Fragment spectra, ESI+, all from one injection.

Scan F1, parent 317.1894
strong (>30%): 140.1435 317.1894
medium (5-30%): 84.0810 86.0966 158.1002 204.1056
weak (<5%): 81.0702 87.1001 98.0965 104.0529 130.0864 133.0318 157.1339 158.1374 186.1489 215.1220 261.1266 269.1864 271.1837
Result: Fragment formulas: 204.1056 C9H18NO2S+, 140.1435 C9H18N+, 84.0810 C5H10N+. C15H29N2O3S+; most likely C15H28N2O3S as [M+H]+. No structure assigned. Likely class: Carboxylic acids and derivatives. Confidence 0.95. RT 2.8 min.

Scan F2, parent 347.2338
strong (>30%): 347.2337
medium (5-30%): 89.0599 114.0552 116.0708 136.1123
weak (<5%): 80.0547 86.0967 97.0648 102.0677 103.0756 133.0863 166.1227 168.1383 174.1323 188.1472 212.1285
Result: Ion formula C20H31N2O3+; adduct and structure open. Confidence 0.94. RT 2.8 min.

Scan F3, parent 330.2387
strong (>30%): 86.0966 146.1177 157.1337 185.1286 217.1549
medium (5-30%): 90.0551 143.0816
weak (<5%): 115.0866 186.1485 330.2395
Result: Main product ions: 157.1337 C8H17N2O+, 146.1177 C7H16NO2+, 86.0966 C5H12N+. C16H32N3O4+; most likely C16H31N3O4 as [M+H]+. No structure assigned. Likely class: Polypeptides. Confidence 0.98. RT 2.9 min.

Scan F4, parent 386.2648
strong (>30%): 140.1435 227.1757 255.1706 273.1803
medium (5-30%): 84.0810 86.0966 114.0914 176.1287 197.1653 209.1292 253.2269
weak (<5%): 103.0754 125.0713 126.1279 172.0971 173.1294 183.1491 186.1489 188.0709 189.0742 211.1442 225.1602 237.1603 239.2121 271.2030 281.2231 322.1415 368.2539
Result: Peaks explained: 273.1803 C13H25N2O4+, 227.1757 C12H23N2O2+, 140.1435 C9H18N+. C19H36N3O5+; most likely C19H35N3O5 as [M+H]+. No structure assigned. Confidence 0.93. RT 2.9 min.

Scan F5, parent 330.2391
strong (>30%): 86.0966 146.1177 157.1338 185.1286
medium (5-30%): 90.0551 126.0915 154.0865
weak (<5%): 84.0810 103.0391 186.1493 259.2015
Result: Fragment formulas: 185.1286 C9H17N2O2+, 157.1338 C8H17N2O+, 154.0865 C8H12NO2+, 146.1177 C7H16NO2+, 126.0915 C7H12NO+, 86.0966 C5H12N+. C16H32N3O4+; most likely C16H31N3O4 as [M+H]+. No structure assigned. Likely class: Polypeptides. Confidence 0.98. RT 3.0 min.

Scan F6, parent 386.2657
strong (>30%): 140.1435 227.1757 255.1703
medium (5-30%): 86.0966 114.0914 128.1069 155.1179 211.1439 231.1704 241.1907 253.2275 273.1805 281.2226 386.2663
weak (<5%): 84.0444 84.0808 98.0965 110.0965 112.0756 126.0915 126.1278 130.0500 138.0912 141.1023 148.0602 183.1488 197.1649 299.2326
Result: Assigned ions: 255.1703 C13H23N2O3+, 227.1757 C12H23N2O2+, 140.1435 C9H18N+, 86.0966 C5H12N+. C19H36N3O5+; most likely C19H35N3O5 as [M+H]+. No structure assigned. Confidence 0.92. RT 3.0 min.

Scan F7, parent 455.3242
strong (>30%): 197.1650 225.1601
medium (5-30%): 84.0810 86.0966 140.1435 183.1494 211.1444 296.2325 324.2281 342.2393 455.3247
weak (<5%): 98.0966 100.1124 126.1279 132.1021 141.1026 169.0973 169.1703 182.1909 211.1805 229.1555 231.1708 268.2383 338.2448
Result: Fragment formulas: 324.2281 C17H30N3O3+, 225.1601 C12H21N2O2+, 211.1444 C11H19N2O2+, 197.1650 C11H21N2O+, 183.1494 C10H19N2O+, 140.1435 C9H18N+. C23H43N4O5+; most likely C23H42N4O5 as [M+H]+. No structure assigned. Confidence 0.97. RT 3.0 min.

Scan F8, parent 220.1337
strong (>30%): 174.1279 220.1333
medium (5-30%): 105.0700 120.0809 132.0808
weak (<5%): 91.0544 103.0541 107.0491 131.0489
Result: Main product ions: 174.1279 C12H16N+, 132.0808 C9H10N+, 120.0809 C8H10N+, 105.0700 C8H9+, 103.0541 C8H7+. Ion formula C13H18NO2+; adduct and structure open. Likely class: Carboxylic acids and derivatives. Confidence 1.00. RT 3.1 min.

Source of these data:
Organism: Amycolatopsis
MS platform: Q-Exactive
Study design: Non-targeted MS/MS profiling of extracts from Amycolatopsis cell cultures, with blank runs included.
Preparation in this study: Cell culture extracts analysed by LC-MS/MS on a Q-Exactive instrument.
Material: cell culture extract
Method: Q-Exactive LC-MS/MS
Dataset: Amycolatopsis Extracts
